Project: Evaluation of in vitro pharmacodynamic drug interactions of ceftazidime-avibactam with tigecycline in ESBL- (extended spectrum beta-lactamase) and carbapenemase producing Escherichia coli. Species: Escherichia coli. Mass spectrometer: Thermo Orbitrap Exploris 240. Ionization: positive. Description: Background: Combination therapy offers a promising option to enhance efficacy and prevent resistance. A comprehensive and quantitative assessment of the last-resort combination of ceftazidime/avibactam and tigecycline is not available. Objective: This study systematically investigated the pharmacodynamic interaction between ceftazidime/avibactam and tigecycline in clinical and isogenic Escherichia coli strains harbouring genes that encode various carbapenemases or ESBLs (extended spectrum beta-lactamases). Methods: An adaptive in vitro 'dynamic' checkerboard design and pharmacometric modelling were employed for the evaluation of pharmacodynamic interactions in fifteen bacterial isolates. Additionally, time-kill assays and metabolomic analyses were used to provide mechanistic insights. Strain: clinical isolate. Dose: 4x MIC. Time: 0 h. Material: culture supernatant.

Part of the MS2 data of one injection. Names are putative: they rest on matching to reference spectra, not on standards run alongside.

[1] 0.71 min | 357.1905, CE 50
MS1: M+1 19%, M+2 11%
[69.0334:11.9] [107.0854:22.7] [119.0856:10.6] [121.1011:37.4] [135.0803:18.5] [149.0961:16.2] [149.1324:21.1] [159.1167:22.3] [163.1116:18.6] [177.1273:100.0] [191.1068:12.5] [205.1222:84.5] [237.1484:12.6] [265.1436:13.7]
Likely formula C18H28O7 ([M+H]+, ion C18H29O7+). Estimated probability 0.94.
Peak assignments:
69.0334 C4H5O+
107.0854 C8H11+
119.0856 C9H11+
121.1011 C9H13+
135.0803 C9H11O+
149.0961 C10H13O+
149.1324 C11H17+
159.1167 C12H15+
163.1116 C11H15O+
177.1273 C12H17O+
191.1068 C12H15O2+
205.1222 C13H17O2+
237.1484 C14H21O3+
265.1436 C15H21O4+

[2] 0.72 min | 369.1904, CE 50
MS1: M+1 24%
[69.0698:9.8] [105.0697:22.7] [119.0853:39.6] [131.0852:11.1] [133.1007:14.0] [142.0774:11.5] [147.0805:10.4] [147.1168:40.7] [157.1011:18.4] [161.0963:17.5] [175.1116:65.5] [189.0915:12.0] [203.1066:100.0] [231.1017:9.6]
Likely formula C19H28O7 ([M+H]+, ion C19H29O7+). Estimated probability 0.93.
Peak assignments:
69.0698 C5H9+
105.0697 C8H9+
119.0853 C9H11+
131.0852 C10H11+
133.1007 C10H13+
142.0774 C11H10+•
147.0805 C10H11O+
147.1168 C11H15+
157.1011 C12H13+
161.0963 C11H13O+
175.1116 C12H15O+
189.0915 C12H13O2+
203.1066 C13H15O2+

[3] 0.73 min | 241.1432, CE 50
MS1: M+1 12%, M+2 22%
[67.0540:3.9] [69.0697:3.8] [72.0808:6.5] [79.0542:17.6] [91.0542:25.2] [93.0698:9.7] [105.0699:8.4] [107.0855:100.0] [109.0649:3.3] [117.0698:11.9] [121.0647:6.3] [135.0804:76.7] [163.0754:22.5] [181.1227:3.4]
Likely formula C13H20O4 ([M+H]+, ion C13H21O4+). Estimated probability 0.96.
Candidates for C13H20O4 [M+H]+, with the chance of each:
CCOC(=O)C(C)=CC1C(C(=O)OC)C1(C)C 0.12
1-O-ethyl 9-O-methyl (2E,7E)-2-methylnona-2,7-dienedioate, CCOC(=O)C(C)=CCCCC=CC(=O)OC 0.06
CCOC(=O)C1C(C=C(C)C(=O)OC)C1(C)C 0.05
CCOC(=O)C(C)=CC=CCC(C)C(=O)OC 0.04
none of these 0.73
Peak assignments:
79.0542 C6H7+
91.0542 C7H7+
93.0698 C7H9+
105.0699 C8H9+
107.0855 C8H11+
117.0698 C9H9+
121.0647 C8H9O+
135.0804 C9H11O+
163.0754 C10H11O2+

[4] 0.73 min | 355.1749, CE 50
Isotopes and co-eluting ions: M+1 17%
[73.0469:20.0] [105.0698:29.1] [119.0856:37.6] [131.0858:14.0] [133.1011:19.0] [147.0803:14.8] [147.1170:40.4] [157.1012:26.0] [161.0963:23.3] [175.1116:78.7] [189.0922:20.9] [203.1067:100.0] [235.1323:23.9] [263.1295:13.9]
Likely formula C18H26O7 ([M+H]+, ion C18H27O7+). Estimated probability 0.97.
Peak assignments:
105.0698 C8H9+
119.0856 C9H11+
131.0858 C10H11+
133.1011 C10H13+
147.0803 C10H11O+
147.1170 C11H15+
157.1012 C12H13+
161.0963 C11H13O+
175.1116 C12H15O+
203.1067 C13H15O2+
235.1323 C14H19O3+

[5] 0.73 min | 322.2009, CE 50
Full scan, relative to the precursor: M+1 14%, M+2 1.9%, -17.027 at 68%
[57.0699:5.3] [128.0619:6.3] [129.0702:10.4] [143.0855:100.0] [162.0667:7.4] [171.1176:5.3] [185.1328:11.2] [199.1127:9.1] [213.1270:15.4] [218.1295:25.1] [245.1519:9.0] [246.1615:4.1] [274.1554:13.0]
Composition C18H28NO4+; not identified further. Estimated probability 1.00.
Peak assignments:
57.0699 C4H9+
129.0702 C10H9+
143.0855 C11H11+
171.1176 C13H15+
185.1328 C14H17+
213.1270 C15H17O+
218.1295 C14H18O2+•
274.1554 C17H22O3+•

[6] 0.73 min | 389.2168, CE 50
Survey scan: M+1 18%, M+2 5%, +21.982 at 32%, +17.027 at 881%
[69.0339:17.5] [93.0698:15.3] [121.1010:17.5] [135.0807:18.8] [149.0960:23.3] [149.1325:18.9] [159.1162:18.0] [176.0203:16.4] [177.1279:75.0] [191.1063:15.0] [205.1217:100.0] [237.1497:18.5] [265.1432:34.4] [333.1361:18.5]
Likely formula C19H32O8 ([M+H]+, ion C19H33O8+). Estimated probability 0.91.
Peak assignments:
69.0339 C4H5O+
93.0698 C7H9+
121.1010 C9H13+
135.0807 C9H11O+
149.0960 C10H13O+
149.1325 C11H17+
159.1162 C12H15+
177.1279 C12H17O+
191.1063 C12H15O2+
205.1217 C13H17O2+

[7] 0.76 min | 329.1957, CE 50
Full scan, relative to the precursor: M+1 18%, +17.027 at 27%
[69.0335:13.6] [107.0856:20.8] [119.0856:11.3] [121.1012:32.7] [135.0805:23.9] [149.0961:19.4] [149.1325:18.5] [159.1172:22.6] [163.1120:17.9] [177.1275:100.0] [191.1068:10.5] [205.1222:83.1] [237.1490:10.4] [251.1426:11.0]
Likely formula C17H28O6 ([M+H]+, ion C17H29O6+). Estimated probability 0.94.
Peak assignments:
69.0335 C4H5O+
107.0856 C8H11+
119.0856 C9H11+
121.1012 C9H13+
135.0805 C9H11O+
149.0961 C10H13O+
149.1325 C11H17+
159.1172 C12H15+
163.1120 C11H15O+
177.1275 C12H17O+
237.1490 C14H21O3+

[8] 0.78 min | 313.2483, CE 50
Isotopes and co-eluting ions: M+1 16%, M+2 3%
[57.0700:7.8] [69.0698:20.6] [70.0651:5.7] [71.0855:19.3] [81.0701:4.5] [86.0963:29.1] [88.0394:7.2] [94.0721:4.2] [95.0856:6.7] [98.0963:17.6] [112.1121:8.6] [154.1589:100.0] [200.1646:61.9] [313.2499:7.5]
Composition C17H33N2O3+; not identified further. Likely class: Carboxylic acids and derivatives. Estimated probability 0.93.
Peak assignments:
57.0700 C4H9+
69.0698 C5H9+
70.0651 C4H8N+
71.0855 C5H11+
81.0701 C6H9+
86.0963 C5H12N+
88.0394 C3H6NO2+
95.0856 C7H11+
98.0963 C6H12N+
112.1121 C7H14N+
154.1589 C10H20N+
200.1646 C11H22NO2+
313.2499 C17H33N2O3+ precursor

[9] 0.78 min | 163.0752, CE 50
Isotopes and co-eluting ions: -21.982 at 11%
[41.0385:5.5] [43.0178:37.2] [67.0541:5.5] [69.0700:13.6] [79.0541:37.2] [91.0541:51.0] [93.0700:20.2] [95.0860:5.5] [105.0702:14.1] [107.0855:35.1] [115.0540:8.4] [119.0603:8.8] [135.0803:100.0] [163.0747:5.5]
Composition C10H11O2+; not identified further. Estimated probability 1.00. Possibly an in-source product of 3.
Peak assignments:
41.0385 C3H5+
43.0178 C2H3O+
67.0541 C5H7+
79.0541 C6H7+
91.0541 C7H7+
93.0700 C7H9+
105.0702 C8H9+
107.0855 C8H11+
115.0540 C9H7+
135.0803 C9H11O+
163.0747 C10H11O2+ precursor

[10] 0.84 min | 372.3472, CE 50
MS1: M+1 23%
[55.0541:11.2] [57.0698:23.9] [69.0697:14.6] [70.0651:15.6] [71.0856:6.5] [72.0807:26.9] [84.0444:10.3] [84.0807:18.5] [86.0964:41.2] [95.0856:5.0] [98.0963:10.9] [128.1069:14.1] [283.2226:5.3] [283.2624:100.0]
Tentative composition C22H46NO3+. Estimated probability 0.79.
Peak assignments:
55.0541 C4H7+
57.0698 C4H9+
69.0697 C5H9+
70.0651 C4H8N+
71.0856 C5H11+
72.0807 C4H10N+
84.0444 C4H6NO+
84.0807 C5H10N+
86.0964 C5H12N+
95.0856 C7H11+
98.0963 C6H12N+
128.1069 C7H14NO+
283.2624 C18H35O2+

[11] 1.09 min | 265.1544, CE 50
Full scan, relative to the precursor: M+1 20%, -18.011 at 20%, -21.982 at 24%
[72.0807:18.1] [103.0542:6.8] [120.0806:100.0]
Neutral formula C14H20N2O3 ([M+H]+); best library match Phenylalanylvaline, SMILES CC(C)C(NC(=O)C(N)Cc1ccccc1)C(=O)O. Ambiguous: Valylphenylalanine (CC(C)C(N)C(O)=NC(Cc1ccccc1)C(=O)O) fits too.
Peak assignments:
72.0807 C4H10N+
103.0542 C8H7+
120.0806 C8H10N+

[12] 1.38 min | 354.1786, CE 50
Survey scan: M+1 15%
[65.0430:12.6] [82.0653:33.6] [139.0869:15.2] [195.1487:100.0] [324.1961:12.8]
Likely formula C15H29N3O4 ([M+K]+, ion C15H29KN3O4+). This ion alone may not settle the call. Estimated probability 0.92.
Peak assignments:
82.0653 C5H8N+
139.0869 C7H11N2O+
195.1487 C11H19N2O+

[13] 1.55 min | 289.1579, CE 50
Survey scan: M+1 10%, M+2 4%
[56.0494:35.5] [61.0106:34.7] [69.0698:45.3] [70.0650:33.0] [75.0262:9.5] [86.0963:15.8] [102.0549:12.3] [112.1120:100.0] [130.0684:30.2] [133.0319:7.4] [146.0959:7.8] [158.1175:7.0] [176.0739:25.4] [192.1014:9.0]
Likely formula C13H24N2O3S ([M+H]+, ion C13H25N2O3S+). Estimated probability 0.79.
Peak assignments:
56.0494 C3H6N+
61.0106 C2H5S+
69.0698 C5H9+
70.0650 C4H8N+
75.0262 C3H7S+
86.0963 C5H12N+
102.0549 C4H8NO2+
112.1120 C7H14N+
130.0684 C6H12NS+
133.0319 C5H9O2S+
146.0959 C10H12N+
158.1175 C8H16NO2+
176.0739 C7H14NO2S+
192.1014 C11H14NO2+

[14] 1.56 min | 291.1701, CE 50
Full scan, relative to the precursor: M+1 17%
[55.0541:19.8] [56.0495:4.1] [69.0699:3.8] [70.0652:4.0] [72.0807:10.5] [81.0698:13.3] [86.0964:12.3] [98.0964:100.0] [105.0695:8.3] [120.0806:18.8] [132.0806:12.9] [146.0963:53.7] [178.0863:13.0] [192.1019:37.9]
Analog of Valylphenylalanine (CC(C)C(N)C(O)=NC(Cc1ccccc1)C(=O)O); mass difference +26.0157, +C2H2. (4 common, 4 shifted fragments) Likely C16H22N2O3, observed as [M+H]+. Treat the relationship as a lead only.
Peak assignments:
55.0541 C4H7+
72.0807 C4H10N+
81.0698 C6H9+
98.0964 C6H12N+
105.0695 C8H9+
120.0806 C8H10N+
146.0963 C10H12N+
192.1019 C11H14NO2+

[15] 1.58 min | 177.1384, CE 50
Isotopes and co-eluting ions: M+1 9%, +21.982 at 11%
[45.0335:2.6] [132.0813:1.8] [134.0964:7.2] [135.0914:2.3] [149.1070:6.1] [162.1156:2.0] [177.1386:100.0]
Composition C11H17N2+; not identified further. Estimated probability 1.00.
Peak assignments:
132.0813 C9H10N+
134.0964 C9H12N+
135.0914 C8H11N2+
149.1070 C9H13N2+
162.1156 C10H14N2+•
177.1386 C11H17N2+ precursor

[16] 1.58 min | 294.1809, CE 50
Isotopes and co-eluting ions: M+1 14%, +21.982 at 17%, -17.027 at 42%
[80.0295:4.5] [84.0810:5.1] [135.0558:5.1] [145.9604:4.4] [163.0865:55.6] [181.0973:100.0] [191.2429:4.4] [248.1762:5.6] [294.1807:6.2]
Likely formula C15H23N3O3 ([M+H]+, ion C15H24N3O3+). Likely class: Carboxylic acids and derivatives. Estimated probability 0.86.
Peak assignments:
84.0810 C5H10N+
135.0558 C7H7N2O+
163.0865 C9H11N2O+
181.0973 C9H13N2O2+
248.1762 C14H22N3O+
294.1807 C15H24N3O3+ precursor

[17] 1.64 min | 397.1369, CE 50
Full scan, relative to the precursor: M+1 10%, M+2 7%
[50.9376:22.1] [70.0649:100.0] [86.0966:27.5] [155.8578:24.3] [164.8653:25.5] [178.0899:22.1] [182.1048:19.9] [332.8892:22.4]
Likely formula C16H26N2O7 ([M+K]+, ion C16H26KN2O7+). Likely class: Carboxylic acids and derivatives. This ion alone may not settle the call. Estimated probability 0.91.
Peak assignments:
70.0649 C4H8N+
86.0966 C5H12N+
182.1048 C9H14N2O2+•

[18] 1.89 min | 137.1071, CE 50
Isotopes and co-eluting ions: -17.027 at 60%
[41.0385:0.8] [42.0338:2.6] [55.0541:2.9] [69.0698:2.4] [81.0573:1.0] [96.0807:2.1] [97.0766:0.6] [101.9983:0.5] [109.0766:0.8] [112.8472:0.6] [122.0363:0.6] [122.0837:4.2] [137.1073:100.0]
Composition C8H13N2+; not identified further. Likely class: Diazines. Estimated probability 1.00.
Peak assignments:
41.0385 C3H5+
42.0338 C2H4N+
55.0541 C4H7+
69.0698 C5H9+
96.0807 C6H10N+
97.0766 C5H9N2+
109.0766 C6H9N2+
122.0837 C7H10N2+•
137.1073 C8H13N2+ precursor

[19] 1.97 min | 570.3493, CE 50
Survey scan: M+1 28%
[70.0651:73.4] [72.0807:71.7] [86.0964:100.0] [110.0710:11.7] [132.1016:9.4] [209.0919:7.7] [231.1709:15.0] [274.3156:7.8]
Tentative composition C27H48N5O8+. Estimated probability 0.54.
Peak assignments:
70.0651 C4H8N+
72.0807 C4H10N+
86.0964 C5H12N+
110.0710 C5H8N3+
132.1016 C6H14NO2+
209.0919 C10H13N2O3+
231.1709 C11H23N2O3+

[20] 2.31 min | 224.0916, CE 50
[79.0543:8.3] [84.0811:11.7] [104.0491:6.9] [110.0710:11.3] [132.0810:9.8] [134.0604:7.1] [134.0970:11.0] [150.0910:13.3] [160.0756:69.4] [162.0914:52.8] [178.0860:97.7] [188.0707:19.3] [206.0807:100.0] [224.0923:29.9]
Likely formula C11H13NO4 ([M+H]+, ion C11H14NO4+). Estimated probability 0.97.
Peak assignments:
79.0543 C6H7+
84.0811 C5H10N+
104.0491 C7H6N+
132.0810 C9H10N+
134.0604 C8H8NO+
134.0970 C9H12N+
150.0910 C9H12NO+
160.0756 C10H10NO+
162.0914 C10H12NO+
178.0860 C10H12NO2+
188.0707 C11H10NO2+
206.0807 C11H12NO3+
224.0923 C11H14NO4+ precursor

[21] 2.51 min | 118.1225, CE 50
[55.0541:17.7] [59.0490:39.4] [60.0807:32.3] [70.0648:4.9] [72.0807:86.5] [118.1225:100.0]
Composition C6H16NO+; not identified further. Estimated probability 1.00.
Candidates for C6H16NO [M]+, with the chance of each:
2-methylcholine, CC(O)C[N+](C)(C)C 0.30
none of these 0.70
Peak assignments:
55.0541 C4H7+
59.0490 C3H7O+
60.0807 C3H10N+
70.0648 C4H8N+
72.0807 C4H10N+
118.1225 C6H16NO+ precursor

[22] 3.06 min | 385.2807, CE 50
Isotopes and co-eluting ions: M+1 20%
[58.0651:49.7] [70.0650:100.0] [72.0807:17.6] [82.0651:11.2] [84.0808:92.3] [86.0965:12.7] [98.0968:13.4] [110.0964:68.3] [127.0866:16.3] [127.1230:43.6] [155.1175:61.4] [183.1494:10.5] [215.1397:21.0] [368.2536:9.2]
Tentative composition C19H37N4O4+. Estimated probability 0.53.
Peak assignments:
58.0651 C3H8N+
70.0650 C4H8N+
72.0807 C4H10N+
82.0651 C5H8N+
84.0808 C5H10N+
86.0965 C5H12N+
98.0968 C6H12N+
110.0964 C7H12N+
127.0866 C6H11N2O+
127.1230 C7H15N2+
155.1175 C8H15N2O+
183.1494 C10H19N2O+
215.1397 C10H19N2O3+
368.2536 C19H34N3O4+

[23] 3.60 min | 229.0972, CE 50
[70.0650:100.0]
Composition C13H13N2O2+; not identified further. This ion alone may not settle the call. Estimated probability 0.92.
Peak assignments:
70.0650 C4H8N+

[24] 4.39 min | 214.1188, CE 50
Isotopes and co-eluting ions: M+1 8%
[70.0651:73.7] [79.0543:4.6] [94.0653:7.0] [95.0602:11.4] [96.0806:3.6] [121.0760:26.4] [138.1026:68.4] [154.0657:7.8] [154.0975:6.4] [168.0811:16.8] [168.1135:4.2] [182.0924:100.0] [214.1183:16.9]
Likely formula C9H15N3O3 ([M+H]+, ion C9H16N3O3+). Likely class: Carboxylic acids and derivatives. Estimated probability 0.87.
Peak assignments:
70.0651 C4H8N+
79.0543 C6H7+
94.0653 C6H8N+
95.0602 C5H7N2+
121.0760 C7H9N2+
138.1026 C7H12N3+
154.0975 C7H12N3O+
168.1135 C8H14N3O+
182.0924 C8H12N3O2+
214.1183 C9H16N3O3+ precursor

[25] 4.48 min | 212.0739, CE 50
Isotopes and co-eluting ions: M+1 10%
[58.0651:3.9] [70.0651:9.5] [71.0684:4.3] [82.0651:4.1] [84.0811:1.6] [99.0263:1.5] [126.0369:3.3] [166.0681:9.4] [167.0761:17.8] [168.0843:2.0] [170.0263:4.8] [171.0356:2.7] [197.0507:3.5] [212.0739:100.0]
Best formula C10H13NO2S as [M+H]+; not identified further.
Peak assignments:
58.0651 C3H8N+
70.0651 C4H8N+
82.0651 C5H8N+
84.0811 C5H10N+
99.0263 C5H7S+
126.0369 C6H8NS+
166.0681 C9H12NS+
167.0761 C9H13NS+•
168.0843 C9H14NS+
170.0263 C7H8NO2S+
171.0356 C7H9NO2S+•
197.0507 C9H11NO2S+•
212.0739 C10H14NO2S+ precursor

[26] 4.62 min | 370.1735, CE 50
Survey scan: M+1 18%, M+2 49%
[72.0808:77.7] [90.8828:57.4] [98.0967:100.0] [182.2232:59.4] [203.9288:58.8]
Likely formula C15H29N3O5 ([M+K]+, ion C15H29KN3O5+). This ion alone may not settle the call. Estimated probability 0.92.
Peak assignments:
72.0808 C4H10N+
98.0967 C6H12N+

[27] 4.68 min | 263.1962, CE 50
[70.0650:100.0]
Composition C12H27N2O4+; not identified further. This ion alone may not settle the call. Estimated probability 0.95.
Peak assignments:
70.0650 C4H8N+

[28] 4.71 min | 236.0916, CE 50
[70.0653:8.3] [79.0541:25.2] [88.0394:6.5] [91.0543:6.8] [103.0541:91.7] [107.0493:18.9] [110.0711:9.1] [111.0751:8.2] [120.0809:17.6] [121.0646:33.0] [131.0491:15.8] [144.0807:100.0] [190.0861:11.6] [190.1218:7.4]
Likely formula C12H13NO4 ([M+H]+, ion C12H14NO4+). Estimated probability 0.87.
Candidates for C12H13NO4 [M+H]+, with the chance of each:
CC(=NC(Cc1ccccc1)C(=O)O)C(=O)O (in silico) 0.09
2-(2-carboxyethylideneamino)-3-phenylpropanoic acid, O=C(O)CC=NC(Cc1ccccc1)C(=O)O 0.04
2-(2-oxopropanoylamino)-3-phenylpropanoic acid, CC(=O)C(=O)NC(Cc1ccccc1)C(=O)O 0.03
none of these 0.84
Peak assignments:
70.0653 C4H8N+
79.0541 C6H7+
88.0394 C3H6NO2+
91.0543 C7H7+
103.0541 C8H7+
107.0493 C7H7O+
120.0809 C8H10N+
121.0646 C8H9O+
131.0491 C9H7O+
144.0807 C10H10N+
190.0861 C11H12NO2+

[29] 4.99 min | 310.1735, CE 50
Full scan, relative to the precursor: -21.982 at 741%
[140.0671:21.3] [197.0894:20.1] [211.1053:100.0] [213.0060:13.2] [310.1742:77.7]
Composition C13H25N3NaO4+; not identified further. Estimated probability 0.98.
Peak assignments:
197.0894 C7H14N2NaO3+
211.1053 C8H16N2NaO3+
310.1742 C13H25N3NaO4+ precursor

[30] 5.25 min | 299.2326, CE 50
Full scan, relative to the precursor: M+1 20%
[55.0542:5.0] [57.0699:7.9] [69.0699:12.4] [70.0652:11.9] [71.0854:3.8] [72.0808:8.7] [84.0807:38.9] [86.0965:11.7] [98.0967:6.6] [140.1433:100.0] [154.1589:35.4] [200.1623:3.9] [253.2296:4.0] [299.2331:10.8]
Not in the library, but it fragments like ValylIsoleucine (CCC(C)C(NC(=O)C(N)C(C)C)C(=O)O) offset by +68.0626 = +C5H8. (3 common, 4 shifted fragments) Formula C16H30N2O3, [M+H]+. The link is tentative.
Peak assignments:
55.0542 C4H7+
70.0652 C4H8N+
72.0808 C4H10N+
84.0807 C5H10N+
86.0965 C5H12N+
140.1433 C9H18N+
154.1589 C10H20N+
299.2331 C16H31N2O3+ precursor

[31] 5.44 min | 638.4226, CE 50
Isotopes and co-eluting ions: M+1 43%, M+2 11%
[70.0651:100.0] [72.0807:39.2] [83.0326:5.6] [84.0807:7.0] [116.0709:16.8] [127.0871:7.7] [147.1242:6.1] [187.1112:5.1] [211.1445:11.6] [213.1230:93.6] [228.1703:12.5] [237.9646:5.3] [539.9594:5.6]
Likely formula C31H55N7O7 ([M+H]+, ion C31H56N7O7+). Estimated probability 0.91.
Peak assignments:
70.0651 C4H8N+
72.0807 C4H10N+
84.0807 C5H10N+
116.0709 C5H10NO2+
127.0871 C6H11N2O+
147.1242 C5H15N4O+
187.1112 C13H15O+
211.1445 C11H19N2O2+
213.1230 C10H17N2O3+
228.1703 C11H22N3O2+

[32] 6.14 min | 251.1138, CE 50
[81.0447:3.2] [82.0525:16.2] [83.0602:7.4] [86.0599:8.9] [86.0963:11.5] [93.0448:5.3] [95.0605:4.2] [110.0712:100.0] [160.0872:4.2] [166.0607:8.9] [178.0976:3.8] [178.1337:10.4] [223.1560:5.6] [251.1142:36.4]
Composition C11H15N4O3+; not identified further. Likely class: Carboxylic acids and derivatives. Estimated probability 1.00.
Peak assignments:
83.0602 C4H7N2+
86.0599 C4H8NO+
86.0963 C5H12N+
93.0448 C5H5N2+
95.0605 C5H7N2+
110.0712 C5H8N3+
160.0872 C9H10N3+
166.0607 C7H8N3O2+
251.1142 C11H15N4O3+ precursor

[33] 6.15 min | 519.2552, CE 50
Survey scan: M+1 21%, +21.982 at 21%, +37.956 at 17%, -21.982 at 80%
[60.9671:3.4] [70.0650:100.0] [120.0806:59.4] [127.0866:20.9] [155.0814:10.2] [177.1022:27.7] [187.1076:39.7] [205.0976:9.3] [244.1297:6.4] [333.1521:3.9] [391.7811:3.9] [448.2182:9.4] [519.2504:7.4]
Likely formula C24H34N6O7 ([M+H]+, ion C24H35N6O7+). Estimated probability 0.98.
Peak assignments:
70.0650 C4H8N+
120.0806 C8H10N+
127.0866 C6H11N2O+
155.0814 C7H11N2O2+
177.1022 C10H13N2O+
187.1076 C8H15N2O3+
205.0976 C11H13N2O2+
244.1297 C10H18N3O4+
448.2182 C21H30N5O6+
519.2504 C24H35N6O7+ precursor
